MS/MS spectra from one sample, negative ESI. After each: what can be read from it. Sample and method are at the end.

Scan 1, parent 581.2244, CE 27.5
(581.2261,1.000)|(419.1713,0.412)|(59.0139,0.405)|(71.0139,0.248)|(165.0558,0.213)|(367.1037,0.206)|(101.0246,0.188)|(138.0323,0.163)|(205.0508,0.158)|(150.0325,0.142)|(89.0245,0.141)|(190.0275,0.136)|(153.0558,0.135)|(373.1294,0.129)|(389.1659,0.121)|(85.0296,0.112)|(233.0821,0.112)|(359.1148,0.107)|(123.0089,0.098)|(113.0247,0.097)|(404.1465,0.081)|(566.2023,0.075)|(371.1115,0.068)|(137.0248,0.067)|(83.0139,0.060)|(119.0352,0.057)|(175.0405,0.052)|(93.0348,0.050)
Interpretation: Ion formula C28H37O13-; adduct and structure open. Estimated probability 1.00.
Peaks: 59.0139 C2H3O2-; 71.0139 C3H3O2-; 83.0139 C4H3O2-; 85.0296 C4H5O2-; 89.0245 C3H5O3-; 93.0348 C6H5O-; 101.0246 C4H5O3-; 113.0247 C5H5O3-; 119.0352 C4H7O4-; 137.0248 C7H5O3-; 138.0323 C7H6O3-•; 150.0325 C8H6O3-•; 153.0558 C8H9O3-; 165.0558 C9H9O3-; 175.0405 C10H7O3-; 190.0275 C10H6O4-•; 205.0508 C11H9O4-; 233.0821 C13H13O4-; 359.1148 C19H19O7-; 367.1037 C17H19O9-; 373.1294 C20H21O7-; 419.1713 C22H27O8- (loss of C6H10O5); 566.2023 C27H34O13-•; 581.2261 C28H37O13- precursor

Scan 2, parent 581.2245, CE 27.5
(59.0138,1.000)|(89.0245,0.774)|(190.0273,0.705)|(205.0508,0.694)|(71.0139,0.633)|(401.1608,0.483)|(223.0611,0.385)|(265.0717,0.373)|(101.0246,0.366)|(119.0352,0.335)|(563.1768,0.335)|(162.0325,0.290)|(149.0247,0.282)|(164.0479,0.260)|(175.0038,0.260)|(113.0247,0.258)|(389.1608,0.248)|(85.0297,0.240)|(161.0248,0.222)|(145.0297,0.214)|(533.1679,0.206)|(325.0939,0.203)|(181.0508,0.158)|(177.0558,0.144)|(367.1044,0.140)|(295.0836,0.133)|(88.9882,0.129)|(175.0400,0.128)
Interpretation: Formula only (level 4): ion C28H37O13-; adduct uncertain.
Peaks: 59.0138 C2H3O2-; 71.0139 C3H3O2-; 85.0297 C4H5O2-; 88.9882 C2HO4-; 89.0245 C3H5O3-; 101.0246 C4H5O3-; 113.0247 C5H5O3-; 119.0352 C4H7O4-; 145.0297 C9H5O2-; 149.0247 C8H5O3-; 161.0248 C9H5O3-; 162.0325 C9H6O3-•; 164.0479 C9H8O3-•; 175.0400 C10H7O3-; 177.0558 C10H9O3-; 181.0508 C9H9O4-; 190.0273 C10H6O4-•; 205.0508 C11H9O4-; 223.0611 C11H11O5-; 265.0717 C13H13O6-; 295.0836 C14H15O7-; 325.0939 C15H17O8-; 367.1044 C17H19O9-; 389.1608 C21H25O7- (loss of C7H12O6); 401.1608 C22H25O7- (loss of C6H12O6); 533.1679 C26H29O12- (loss of C2H8O)

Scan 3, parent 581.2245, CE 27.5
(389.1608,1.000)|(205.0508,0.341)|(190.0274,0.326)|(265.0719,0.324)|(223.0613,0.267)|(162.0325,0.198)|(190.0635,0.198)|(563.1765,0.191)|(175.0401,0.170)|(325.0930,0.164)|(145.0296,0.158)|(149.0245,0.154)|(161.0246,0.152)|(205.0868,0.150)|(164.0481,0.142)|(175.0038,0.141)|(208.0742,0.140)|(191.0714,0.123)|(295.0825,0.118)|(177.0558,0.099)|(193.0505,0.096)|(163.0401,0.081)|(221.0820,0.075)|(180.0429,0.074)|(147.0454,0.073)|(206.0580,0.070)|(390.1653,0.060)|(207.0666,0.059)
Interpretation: Best ion formula, uncertain: C28H37O13-. Estimated probability 0.89.
Peaks: 145.0296 C9H5O2-; 147.0454 C9H7O2-; 149.0245 C8H5O3-; 161.0246 C9H5O3-; 162.0325 C9H6O3-•; 163.0401 C9H7O3-; 164.0481 C9H8O3-•; 175.0401 C10H7O3-; 177.0558 C10H9O3-; 190.0274 C10H6O4-•; 190.0635 C11H10O3-•; 191.0714 C11H11O3-; 193.0505 C10H9O4-; 205.0508 C11H9O4-; 205.0868 C12H13O3-; 207.0666 C11H11O4-; 208.0742 C11H12O4-•; 221.0820 C12H13O4-; 223.0613 C11H11O5-; 265.0719 C13H13O6-; 295.0825 C14H15O7-; 325.0930 C15H17O8-; 389.1608 C21H25O7- (loss of C7H12O6)
Candidates for C27H36O11 [M+HCOO]-, with the chance of each: COc1cc(C=CC(=O)OCC2OC(OCC3C(C)=CC(=O)CC3(C)C)C(O)C(O)C2O)cc(OC)c1O, p=0.15; none of these, p=0.85

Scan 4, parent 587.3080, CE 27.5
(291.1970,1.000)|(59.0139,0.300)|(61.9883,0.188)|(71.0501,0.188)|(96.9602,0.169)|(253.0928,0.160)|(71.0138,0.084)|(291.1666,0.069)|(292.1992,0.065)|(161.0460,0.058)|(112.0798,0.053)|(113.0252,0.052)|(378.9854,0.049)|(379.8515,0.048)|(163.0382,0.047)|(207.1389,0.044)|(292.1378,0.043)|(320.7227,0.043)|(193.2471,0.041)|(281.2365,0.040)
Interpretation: Ion formula C29H47O12-; adduct and structure open. Estimated probability 0.97.
Peaks: 59.0139 C2H3O2-; 71.0138 C3H3O2-; 71.0501 C4H7O-; 113.0252 C5H5O3-; 161.0460 C6H9O5-; 207.1389 C13H19O2-; 253.0928 C9H17O8-; 291.1970 C18H27O3-

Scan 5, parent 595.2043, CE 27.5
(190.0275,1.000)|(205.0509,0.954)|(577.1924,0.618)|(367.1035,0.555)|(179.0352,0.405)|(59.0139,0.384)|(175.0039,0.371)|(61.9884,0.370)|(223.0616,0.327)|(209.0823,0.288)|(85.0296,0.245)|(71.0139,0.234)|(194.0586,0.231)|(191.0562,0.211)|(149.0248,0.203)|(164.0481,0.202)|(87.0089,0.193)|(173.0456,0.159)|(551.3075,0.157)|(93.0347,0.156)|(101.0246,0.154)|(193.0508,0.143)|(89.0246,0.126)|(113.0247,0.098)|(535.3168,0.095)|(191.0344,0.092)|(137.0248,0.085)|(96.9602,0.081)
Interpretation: Ion formula C28H35O14-; adduct and structure open. Estimated probability 0.96.
Peaks: 59.0139 C2H3O2-; 71.0139 C3H3O2-; 85.0296 C4H5O2-; 87.0089 C3H3O3-; 89.0246 C3H5O3-; 93.0347 C6H5O-; 101.0246 C4H5O3-; 113.0247 C5H5O3-; 137.0248 C7H5O3-; 149.0248 C8H5O3-; 164.0481 C9H8O3-•; 173.0456 C7H9O5-; 179.0352 C9H7O4-; 190.0275 C10H6O4-•; 191.0344 C10H7O4-; 191.0562 C7H11O6-; 193.0508 C10H9O4-; 194.0586 C10H10O4-•; 205.0509 C11H9O4-; 209.0823 C11H13O4-; 223.0616 C11H11O5-; 367.1035 C17H19O9-; 577.1924 C28H33O13- (loss of H2O)

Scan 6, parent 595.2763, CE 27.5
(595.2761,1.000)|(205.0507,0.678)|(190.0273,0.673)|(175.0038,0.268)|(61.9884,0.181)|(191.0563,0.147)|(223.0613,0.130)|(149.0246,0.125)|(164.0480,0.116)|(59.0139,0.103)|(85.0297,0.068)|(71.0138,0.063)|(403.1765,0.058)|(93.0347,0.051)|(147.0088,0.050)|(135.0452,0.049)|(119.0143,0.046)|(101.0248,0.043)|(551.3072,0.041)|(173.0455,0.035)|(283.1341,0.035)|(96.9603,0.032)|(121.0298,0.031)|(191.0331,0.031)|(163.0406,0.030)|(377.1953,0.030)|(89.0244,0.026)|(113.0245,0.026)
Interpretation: Ion formula C30H43O12-; adduct and structure open. Estimated probability 0.99.
Peaks: 59.0139 C2H3O2-; 71.0138 C3H3O2-; 85.0297 C4H5O2-; 93.0347 C6H5O-; 101.0248 C4H5O3-; 121.0298 C7H5O2-; 135.0452 C8H7O2-; 149.0246 C8H5O3-; 163.0406 C9H7O3-; 164.0480 C9H8O3-•; 173.0455 C7H9O5-; 190.0273 C10H6O4-•; 191.0563 C7H11O6-; 205.0507 C11H9O4-; 223.0613 C11H11O5-; 283.1341 C18H19O3-; 403.1765 C22H27O7- (loss of C8H16O5); 595.2761 C30H43O12- precursor

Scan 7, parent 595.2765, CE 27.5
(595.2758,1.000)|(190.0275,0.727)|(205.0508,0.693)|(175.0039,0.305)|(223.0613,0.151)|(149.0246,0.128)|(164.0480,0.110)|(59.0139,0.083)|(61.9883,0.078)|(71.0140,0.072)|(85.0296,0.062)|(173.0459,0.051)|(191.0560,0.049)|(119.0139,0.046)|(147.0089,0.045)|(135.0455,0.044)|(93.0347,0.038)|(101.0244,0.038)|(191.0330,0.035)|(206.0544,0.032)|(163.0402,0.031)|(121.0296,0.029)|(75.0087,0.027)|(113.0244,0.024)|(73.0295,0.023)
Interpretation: Ion formula C30H43O12-; adduct and structure open. Estimated probability 0.99.
Peaks: 59.0139 C2H3O2-; 71.0140 C3H3O2-; 85.0296 C4H5O2-; 93.0347 C6H5O-; 101.0244 C4H5O3-; 135.0455 C8H7O2-; 149.0246 C8H5O3-; 163.0402 C9H7O3-; 164.0480 C9H8O3-•; 173.0459 C7H9O5-; 190.0275 C10H6O4-•; 191.0560 C7H11O6-; 205.0508 C11H9O4-; 223.0613 C11H11O5-; 595.2758 C30H43O12- precursor

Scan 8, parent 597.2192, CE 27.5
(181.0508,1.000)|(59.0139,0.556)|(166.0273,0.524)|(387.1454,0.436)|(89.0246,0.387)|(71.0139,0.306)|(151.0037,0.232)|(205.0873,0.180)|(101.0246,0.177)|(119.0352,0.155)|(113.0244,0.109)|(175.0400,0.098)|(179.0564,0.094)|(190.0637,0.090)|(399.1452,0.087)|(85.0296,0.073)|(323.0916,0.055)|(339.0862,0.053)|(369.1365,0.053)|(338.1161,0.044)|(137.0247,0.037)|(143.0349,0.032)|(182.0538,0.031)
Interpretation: Likely formula C28H38O14 ([M-H]-, ion C28H37O14-). Estimated probability 0.99.
Peaks: 59.0139 C2H3O2-; 71.0139 C3H3O2-; 85.0296 C4H5O2-; 89.0246 C3H5O3-; 101.0246 C4H5O3-; 113.0244 C5H5O3-; 119.0352 C4H7O4-; 166.0273 C8H6O4-•; 175.0400 C10H7O3-; 179.0564 C6H11O6-; 181.0508 C9H9O4-; 205.0873 C12H13O3-; 387.1454 C21H23O7-; 399.1452 C22H23O7- (loss of C6H14O7)

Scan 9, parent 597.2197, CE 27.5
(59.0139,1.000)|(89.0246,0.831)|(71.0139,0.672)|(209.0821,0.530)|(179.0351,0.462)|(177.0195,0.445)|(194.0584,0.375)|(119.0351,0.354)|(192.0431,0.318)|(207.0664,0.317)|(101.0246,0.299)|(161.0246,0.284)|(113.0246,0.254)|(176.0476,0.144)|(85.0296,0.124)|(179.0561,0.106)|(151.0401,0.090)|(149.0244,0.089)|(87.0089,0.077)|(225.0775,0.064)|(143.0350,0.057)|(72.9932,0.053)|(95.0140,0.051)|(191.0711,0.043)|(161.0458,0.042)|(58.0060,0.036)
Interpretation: Ion formula C28H37O14-; adduct and structure open. Estimated probability 1.00.
Peaks: 59.0139 C2H3O2-; 71.0139 C3H3O2-; 72.9932 C2HO3-; 85.0296 C4H5O2-; 87.0089 C3H3O3-; 89.0246 C3H5O3-; 95.0140 C5H3O2-; 101.0246 C4H5O3-; 113.0246 C5H5O3-; 119.0351 C4H7O4-; 143.0350 C6H7O4-; 149.0244 C8H5O3-; 151.0401 C8H7O3-; 161.0246 C9H5O3-; 161.0458 C6H9O5-; 176.0476 C10H8O3-•; 177.0195 C9H5O4-; 179.0351 C9H7O4-; 179.0561 C6H11O6-; 191.0711 C11H11O3-; 192.0431 C10H8O4-•; 194.0584 C10H10O4-•; 207.0664 C11H11O4-; 209.0821 C11H13O4-; 225.0775 C11H13O5-

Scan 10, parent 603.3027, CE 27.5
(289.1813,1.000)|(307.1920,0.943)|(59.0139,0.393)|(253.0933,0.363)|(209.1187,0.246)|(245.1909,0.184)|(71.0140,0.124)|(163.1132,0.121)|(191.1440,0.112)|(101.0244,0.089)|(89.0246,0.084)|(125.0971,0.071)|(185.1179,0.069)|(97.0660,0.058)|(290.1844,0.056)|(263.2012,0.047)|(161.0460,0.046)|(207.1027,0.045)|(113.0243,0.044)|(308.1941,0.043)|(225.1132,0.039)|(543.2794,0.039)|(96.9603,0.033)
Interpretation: Ion formula C29H47O13-; adduct and structure open. Estimated probability 0.95.
Peaks: 59.0139 C2H3O2-; 71.0140 C3H3O2-; 89.0246 C3H5O3-; 97.0660 C6H9O-; 101.0244 C4H5O3-; 113.0243 C5H5O3-; 125.0971 C8H13O-; 161.0460 C6H9O5-; 163.1132 C11H15O-; 185.1179 C10H17O3-; 191.1440 C13H19O-; 207.1027 C12H15O3-; 209.1187 C12H17O3-; 245.1909 C17H25O-; 253.0933 C9H17O8-; 263.2012 C17H27O2-; 289.1813 C18H25O3-; 307.1920 C18H27O4-

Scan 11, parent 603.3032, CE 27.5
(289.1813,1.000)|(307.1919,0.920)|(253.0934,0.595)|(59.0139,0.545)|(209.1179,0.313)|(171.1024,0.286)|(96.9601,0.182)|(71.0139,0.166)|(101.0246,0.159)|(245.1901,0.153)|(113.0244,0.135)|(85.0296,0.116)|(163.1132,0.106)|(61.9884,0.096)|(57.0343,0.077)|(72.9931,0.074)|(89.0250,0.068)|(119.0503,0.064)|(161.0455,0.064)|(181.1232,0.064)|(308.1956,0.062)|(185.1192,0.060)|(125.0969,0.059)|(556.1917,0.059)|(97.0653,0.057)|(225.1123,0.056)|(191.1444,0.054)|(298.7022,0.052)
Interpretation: Ion formula C29H47O13-; adduct and structure open. Estimated probability 0.95.
Peaks: 57.0343 C3H5O-; 59.0139 C2H3O2-; 71.0139 C3H3O2-; 72.9931 C2HO3-; 85.0296 C4H5O2-; 89.0250 C3H5O3-; 97.0653 C6H9O-; 101.0246 C4H5O3-; 113.0244 C5H5O3-; 119.0503 C8H7O-; 125.0969 C8H13O-; 161.0455 C6H9O5-; 163.1132 C11H15O-; 171.1024 C9H15O3-; 181.1232 C11H17O2-; 185.1192 C10H17O3-; 191.1444 C13H19O-; 209.1179 C12H17O3-; 253.0934 C9H17O8-; 289.1813 C18H25O3-; 307.1919 C18H27O4-

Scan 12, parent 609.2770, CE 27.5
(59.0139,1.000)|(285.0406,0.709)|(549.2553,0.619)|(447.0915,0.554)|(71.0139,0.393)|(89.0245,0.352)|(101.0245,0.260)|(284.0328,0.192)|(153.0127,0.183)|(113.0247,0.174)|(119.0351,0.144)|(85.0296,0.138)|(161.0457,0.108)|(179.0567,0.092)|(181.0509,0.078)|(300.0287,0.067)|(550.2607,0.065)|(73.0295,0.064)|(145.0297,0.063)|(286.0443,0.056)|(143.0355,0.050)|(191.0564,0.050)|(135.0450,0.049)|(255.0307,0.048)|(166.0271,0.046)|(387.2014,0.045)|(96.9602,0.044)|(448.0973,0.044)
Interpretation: Ion formula C27H45O15-; adduct and structure open. Estimated probability 0.99.
Peaks: 59.0139 C2H3O2-; 71.0139 C3H3O2-; 73.0295 C3H5O2-; 85.0296 C4H5O2-; 89.0245 C3H5O3-; 101.0245 C4H5O3-; 113.0247 C5H5O3-; 119.0351 C4H7O4-; 135.0450 C8H7O2-; 143.0355 C6H7O4-; 145.0297 C9H5O2-; 161.0457 C6H9O5-; 179.0567 C6H11O6-; 181.0509 C9H9O4-; 191.0564 C7H11O6-; 284.0328 C15H8O6-•; 285.0406 C15H9O6-; 549.2553 C25H41O13- (loss of C2H4O2)

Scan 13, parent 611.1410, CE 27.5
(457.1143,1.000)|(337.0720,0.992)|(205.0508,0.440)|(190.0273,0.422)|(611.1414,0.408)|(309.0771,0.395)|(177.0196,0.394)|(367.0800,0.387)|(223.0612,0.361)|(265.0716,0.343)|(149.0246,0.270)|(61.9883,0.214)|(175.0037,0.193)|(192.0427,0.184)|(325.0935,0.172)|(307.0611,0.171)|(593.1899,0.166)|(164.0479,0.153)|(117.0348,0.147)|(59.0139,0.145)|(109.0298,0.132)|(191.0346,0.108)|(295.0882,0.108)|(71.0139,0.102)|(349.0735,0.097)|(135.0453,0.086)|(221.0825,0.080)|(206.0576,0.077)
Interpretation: Ion formula C30H27O14-; adduct and structure open. Estimated probability 0.99.
Peaks: 59.0139 C2H3O2-; 71.0139 C3H3O2-; 109.0298 C6H5O2-; 117.0348 C8H5O-; 135.0453 C8H7O2-; 149.0246 C8H5O3-; 164.0479 C9H8O3-•; 177.0196 C9H5O4-; 190.0273 C10H6O4-•; 191.0346 C10H7O4-; 192.0427 C10H8O4-•; 205.0508 C11H9O4-; 221.0825 C12H13O4-; 223.0612 C11H11O5-; 265.0716 C13H13O6-; 307.0611 C18H11O5-; 309.0771 C18H13O5-; 325.0935 C15H17O8-; 337.0720 C19H13O6-; 349.0735 C20H13O6-; 457.1143 C23H21O10- (loss of C7H6O4); 611.1414 C30H27O14- precursor

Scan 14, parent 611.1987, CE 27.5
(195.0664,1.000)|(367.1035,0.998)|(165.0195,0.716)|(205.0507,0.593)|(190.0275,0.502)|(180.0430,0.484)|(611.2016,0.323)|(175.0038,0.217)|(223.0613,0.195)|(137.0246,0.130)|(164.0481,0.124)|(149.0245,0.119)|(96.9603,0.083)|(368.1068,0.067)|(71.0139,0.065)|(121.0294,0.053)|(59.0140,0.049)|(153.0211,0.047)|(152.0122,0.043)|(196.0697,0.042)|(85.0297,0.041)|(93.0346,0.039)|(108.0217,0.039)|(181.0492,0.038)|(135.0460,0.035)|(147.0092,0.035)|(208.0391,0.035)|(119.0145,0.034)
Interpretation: Likely formula C28H36O15 ([M-H]-, ion C28H35O15-). Estimated probability 0.95.
Peaks: 59.0140 C2H3O2-; 71.0139 C3H3O2-; 85.0297 C4H5O2-; 121.0294 C7H5O2-; 137.0246 C7H5O3-; 149.0245 C8H5O3-; 164.0481 C9H8O3-•; 165.0195 C8H5O4-; 180.0430 C9H8O4-•; 190.0275 C10H6O4-•; 195.0664 C10H11O4-; 205.0507 C11H9O4-; 223.0613 C11H11O5-; 367.1035 C17H19O9-; 611.2016 C28H35O15- precursor

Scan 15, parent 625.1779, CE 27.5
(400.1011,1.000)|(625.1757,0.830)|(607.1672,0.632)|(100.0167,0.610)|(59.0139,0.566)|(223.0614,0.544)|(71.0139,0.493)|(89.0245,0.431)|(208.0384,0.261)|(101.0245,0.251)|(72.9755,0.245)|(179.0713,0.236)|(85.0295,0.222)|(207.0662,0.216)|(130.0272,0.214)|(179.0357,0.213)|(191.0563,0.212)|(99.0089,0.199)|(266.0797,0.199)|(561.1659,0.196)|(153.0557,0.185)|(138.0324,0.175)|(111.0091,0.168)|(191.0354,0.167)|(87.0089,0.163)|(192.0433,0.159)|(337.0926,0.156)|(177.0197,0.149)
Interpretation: Likely formula C28H34O16 ([M-H]-, ion C28H33O16-). Estimated probability 0.89.
Peaks: 59.0139 C2H3O2-; 71.0139 C3H3O2-; 85.0295 C4H5O2-; 87.0089 C3H3O3-; 89.0245 C3H5O3-; 99.0089 C4H3O3-; 101.0245 C4H5O3-; 111.0091 C5H3O3-; 138.0324 C7H6O3-•; 153.0557 C8H9O3-; 177.0197 C9H5O4-; 179.0357 C9H7O4-; 179.0713 C10H11O3-; 191.0354 C10H7O4-; 191.0563 C7H11O6-; 192.0433 C10H8O4-•; 207.0662 C11H11O4-; 208.0384 C10H8O5-•; 223.0614 C11H11O5-; 266.0797 C13H14O6-•; 337.0926 C16H17O8-; 400.1011 C17H20O11-•; 607.1672 C28H31O15- (loss of H2O); 625.1757 C28H33O16- precursor

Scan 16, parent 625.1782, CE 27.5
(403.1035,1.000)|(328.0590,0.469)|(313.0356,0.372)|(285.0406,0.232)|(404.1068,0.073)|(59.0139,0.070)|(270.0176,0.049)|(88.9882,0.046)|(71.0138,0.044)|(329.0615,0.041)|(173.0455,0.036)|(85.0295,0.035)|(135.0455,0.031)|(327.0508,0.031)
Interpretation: Likely formula C26H30O14 ([M+CH3COO]-, ion C28H33O16-). Estimated probability 0.85.
Peaks: 59.0139 C2H3O2-; 71.0138 C3H3O2-; 88.9882 C2HO4-; 285.0406 C15H9O6-; 313.0356 C16H9O7-; 328.0590 C17H12O7-•; 403.1035 C20H19O9-

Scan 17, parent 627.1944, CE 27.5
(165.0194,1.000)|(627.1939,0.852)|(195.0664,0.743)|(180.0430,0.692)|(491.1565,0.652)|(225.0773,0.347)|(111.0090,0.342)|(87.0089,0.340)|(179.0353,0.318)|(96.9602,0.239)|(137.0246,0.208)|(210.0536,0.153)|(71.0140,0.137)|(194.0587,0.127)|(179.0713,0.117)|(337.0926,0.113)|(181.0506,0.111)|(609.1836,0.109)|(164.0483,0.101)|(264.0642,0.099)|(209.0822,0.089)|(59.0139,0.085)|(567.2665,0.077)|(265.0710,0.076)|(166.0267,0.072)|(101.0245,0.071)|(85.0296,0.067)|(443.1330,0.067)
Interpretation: Ion formula C28H35O16-; adduct and structure open. Estimated probability 0.97.
Peaks: 59.0139 C2H3O2-; 71.0140 C3H3O2-; 85.0296 C4H5O2-; 87.0089 C3H3O3-; 101.0245 C4H5O3-; 111.0090 C5H3O3-; 137.0246 C7H5O3-; 164.0483 C9H8O3-•; 165.0194 C8H5O4-; 179.0353 C9H7O4-; 179.0713 C10H11O3-; 180.0430 C9H8O4-•; 181.0506 C9H9O4-; 194.0587 C10H10O4-•; 195.0664 C10H11O4-; 209.0822 C11H13O4-; 210.0536 C10H10O5-•; 225.0773 C11H13O5-; 337.0926 C16H17O8-; 491.1565 C24H27O11- (loss of C4H8O5); 609.1836 C28H33O15- (loss of H2O); 627.1939 C28H35O16- precursor

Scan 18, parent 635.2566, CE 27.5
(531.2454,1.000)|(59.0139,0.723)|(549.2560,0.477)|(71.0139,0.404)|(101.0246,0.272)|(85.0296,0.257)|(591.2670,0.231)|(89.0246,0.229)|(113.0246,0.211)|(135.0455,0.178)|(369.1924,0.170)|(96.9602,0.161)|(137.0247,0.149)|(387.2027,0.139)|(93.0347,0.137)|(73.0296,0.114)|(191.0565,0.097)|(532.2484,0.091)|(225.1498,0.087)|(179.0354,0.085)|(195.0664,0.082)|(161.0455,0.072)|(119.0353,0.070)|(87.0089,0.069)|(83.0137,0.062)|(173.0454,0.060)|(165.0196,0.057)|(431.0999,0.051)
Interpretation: Ion formula C28H43O16-; adduct and structure open. Estimated probability 0.98.
Peaks: 59.0139 C2H3O2-; 71.0139 C3H3O2-; 73.0296 C3H5O2-; 83.0137 C4H3O2-; 85.0296 C4H5O2-; 87.0089 C3H3O3-; 89.0246 C3H5O3-; 93.0347 C6H5O-; 101.0246 C4H5O3-; 113.0246 C5H5O3-; 119.0353 C4H7O4-; 135.0455 C8H7O2-; 137.0247 C7H5O3-; 161.0455 C6H9O5-; 165.0196 C8H5O4-; 173.0454 C7H9O5-; 179.0354 C9H7O4-; 191.0565 C7H11O6-; 195.0664 C10H11O4-; 225.1498 C13H21O3-; 369.1924 C19H29O7-; 387.2027 C19H31O8-; 531.2454 C25H39O12- (loss of C3H4O4); 549.2560 C25H41O13- (loss of C3H2O3); 591.2670 C27H43O14- (loss of CO2)

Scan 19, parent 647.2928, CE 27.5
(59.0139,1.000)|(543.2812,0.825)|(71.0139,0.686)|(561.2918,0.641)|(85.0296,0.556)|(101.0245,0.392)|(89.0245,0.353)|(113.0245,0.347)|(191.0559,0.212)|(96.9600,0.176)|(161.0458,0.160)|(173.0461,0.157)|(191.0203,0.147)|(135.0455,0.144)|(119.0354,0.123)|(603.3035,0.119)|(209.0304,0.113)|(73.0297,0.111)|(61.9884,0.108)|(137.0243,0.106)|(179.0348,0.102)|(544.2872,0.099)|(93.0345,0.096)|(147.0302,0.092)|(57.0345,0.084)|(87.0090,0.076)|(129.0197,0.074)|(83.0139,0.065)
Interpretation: Ion formula C30H47O15-; adduct and structure open. Estimated probability 0.95.
Peaks: 57.0345 C3H5O-; 59.0139 C2H3O2-; 71.0139 C3H3O2-; 73.0297 C3H5O2-; 83.0139 C4H3O2-; 85.0296 C4H5O2-; 87.0090 C3H3O3-; 89.0245 C3H5O3-; 93.0345 C6H5O-; 101.0245 C4H5O3-; 113.0245 C5H5O3-; 119.0354 C4H7O4-; 129.0197 C5H5O4-; 135.0455 C8H7O2-; 137.0243 C7H5O3-; 147.0302 C5H7O5-; 161.0458 C6H9O5-; 173.0461 C7H9O5-; 179.0348 C9H7O4-; 191.0203 C6H7O7-; 191.0559 C7H11O6-; 209.0304 C6H9O8-; 543.2812 C27H43O11- (loss of C3H4O4); 561.2918 C27H45O12- (loss of C3H2O3); 603.3035 C29H47O13- (loss of CO2)

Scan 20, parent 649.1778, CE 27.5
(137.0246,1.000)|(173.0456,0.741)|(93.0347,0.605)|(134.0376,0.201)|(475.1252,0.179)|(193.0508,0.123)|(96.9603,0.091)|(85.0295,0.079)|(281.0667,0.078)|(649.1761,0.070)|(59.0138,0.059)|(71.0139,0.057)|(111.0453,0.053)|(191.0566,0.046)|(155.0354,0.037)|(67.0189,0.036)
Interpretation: Likely formula C30H34O16 ([M-H]-, ion C30H33O16-). Estimated probability 0.97.
Peaks: 59.0138 C2H3O2-; 71.0139 C3H3O2-; 85.0295 C4H5O2-; 93.0347 C6H5O-; 111.0453 C6H7O2-; 134.0376 C8H6O2-•; 137.0246 C7H5O3-; 173.0456 C7H9O5-; 191.0566 C7H11O6-; 193.0508 C10H9O4-; 281.0667 C13H13O7-; 475.1252 C23H23O11- (loss of C7H10O5); 649.1761 C30H33O16- precursor

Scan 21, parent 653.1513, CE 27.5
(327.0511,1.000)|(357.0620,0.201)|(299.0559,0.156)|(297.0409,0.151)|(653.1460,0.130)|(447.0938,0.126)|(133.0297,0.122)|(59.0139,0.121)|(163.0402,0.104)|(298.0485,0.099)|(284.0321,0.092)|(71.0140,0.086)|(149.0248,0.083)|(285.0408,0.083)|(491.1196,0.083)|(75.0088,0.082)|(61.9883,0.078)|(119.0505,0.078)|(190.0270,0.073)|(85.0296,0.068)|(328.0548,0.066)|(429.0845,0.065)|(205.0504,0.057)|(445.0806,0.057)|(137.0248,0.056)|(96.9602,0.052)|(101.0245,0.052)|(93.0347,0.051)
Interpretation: Likely formula C32H30O15 ([M-H]-, ion C32H29O15-). Class: Flavonoids. Estimated probability 0.91.
Peaks: 59.0139 C2H3O2-; 71.0140 C3H3O2-; 75.0088 C2H3O3-; 85.0296 C4H5O2-; 93.0347 C6H5O-; 101.0245 C4H5O3-; 119.0505 C8H7O-; 133.0297 C8H5O2-; 137.0248 C7H5O3-; 149.0248 C8H5O3-; 163.0402 C9H7O3-; 205.0504 C11H9O4-; 285.0408 C15H9O6-; 297.0409 C16H9O6-; 299.0559 C16H11O6-; 327.0511 C17H11O7-; 357.0620 C18H13O8-; 429.0845 C21H17O10-; 447.0938 C21H19O11-; 491.1196 C23H23O12- (loss of C9H6O3); 653.1460 C32H29O15- precursor

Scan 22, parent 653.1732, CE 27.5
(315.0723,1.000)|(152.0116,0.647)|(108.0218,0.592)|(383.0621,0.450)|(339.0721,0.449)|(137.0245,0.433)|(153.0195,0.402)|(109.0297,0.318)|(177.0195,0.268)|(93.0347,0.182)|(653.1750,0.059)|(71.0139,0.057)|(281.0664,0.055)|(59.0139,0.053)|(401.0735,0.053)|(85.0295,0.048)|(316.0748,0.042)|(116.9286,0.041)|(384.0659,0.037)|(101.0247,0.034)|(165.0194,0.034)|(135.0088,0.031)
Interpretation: Likely formula C29H34O17 ([M-H]-, ion C29H33O17-). Estimated probability 0.98.
Peaks: 59.0139 C2H3O2-; 71.0139 C3H3O2-; 85.0295 C4H5O2-; 93.0347 C6H5O-; 108.0218 C6H4O2-•; 109.0297 C6H5O2-; 137.0245 C7H5O3-; 152.0116 C7H4O4-•; 153.0195 C7H5O4-; 177.0195 C9H5O4-; 281.0664 C13H13O7-; 315.0723 C13H15O9-; 339.0721 C15H15O9-; 383.0621 C16H15O11-; 401.0735 C16H17O12-; 653.1750 C29H33O17- precursor

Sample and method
Organism listed for the study: Phyllostachys edulis
Acquired on: Q Exactive
Title: Reference metabolome of Phyllostachys edulis, several tissues, redundant spectra removed
